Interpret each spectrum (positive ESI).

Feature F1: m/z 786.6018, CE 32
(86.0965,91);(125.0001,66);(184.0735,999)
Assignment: The ion is C44H85NO8P+. Class: Glycerophospholipids. (p = 1.00). tR 18.7 min.
Peak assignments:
- m/z 86.0965 C5H12N+
- m/z 125.0001 C2H6O4P+
- m/z 184.0735 C5H15NO4P+

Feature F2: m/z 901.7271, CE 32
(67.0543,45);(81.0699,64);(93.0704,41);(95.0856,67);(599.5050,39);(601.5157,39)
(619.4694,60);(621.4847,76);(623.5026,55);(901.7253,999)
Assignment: Best ion formula, uncertain: C57H98NaO6+. tR 18.8 min.
Peak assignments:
- m/z 67.0543 C5H7+
- m/z 81.0699 C6H9+
- m/z 93.0704 C7H9+
- m/z 95.0856 C7H11+
- m/z 599.5050 C39H67O4+
- m/z 601.5157 C37H70NaO4+
- m/z 619.4694 C39H64NaO4+
- m/z 621.4847 C39H66NaO4+
- m/z 901.7253 precursor

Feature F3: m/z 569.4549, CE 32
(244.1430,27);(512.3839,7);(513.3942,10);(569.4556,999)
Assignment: The ion is C35H62NaO4+. This ion alone may not settle the call. (p = 0.95). tR 18.8 min.
Peak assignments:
- m/z 244.1430 C14H21NaO2+•
- m/z 512.3839 C31H53NaO4+•
- m/z 569.4556 precursor

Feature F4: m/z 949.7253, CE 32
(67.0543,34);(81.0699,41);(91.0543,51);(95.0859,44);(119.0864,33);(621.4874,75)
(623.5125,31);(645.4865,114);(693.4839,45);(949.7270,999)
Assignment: Best ion formula, uncertain: C61H98NaO6+. tR 18.8 min.
Peak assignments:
- m/z 67.0543 C5H7+
- m/z 81.0699 C6H9+
- m/z 91.0543 C7H7+
- m/z 95.0859 C7H11+
- m/z 119.0864 C9H11+
- m/z 693.4839 C45H66NaO4+
- m/z 949.7270 precursor

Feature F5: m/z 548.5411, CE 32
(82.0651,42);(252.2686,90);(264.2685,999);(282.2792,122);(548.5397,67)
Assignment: Fragments are those of a ceramide. Mass fits Cer 18:1;O2/18:0, C36H71NO3, as [M+H-H2O]+. tR 18.9 min.
Peak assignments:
- m/z 82.0651 C5H8N+
- m/z 252.2686 C17H34N+
- m/z 264.2685 C18H34N+
- m/z 282.2792 C18H36NO+
- m/z 548.5397 precursor

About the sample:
Organism or sample type: Homo sapiens
Instrument: Thermo Q Exactive HF-X Orbitrap
Sample: clinical group: low semen quality; birth outcome: Not-live birth; material: seminal plasma; chromatography: Reversed phase; Acquity UPLC HSS T3 C18 (100 x 2.1mm, 1.8um); seminal quality: LSQ
Study: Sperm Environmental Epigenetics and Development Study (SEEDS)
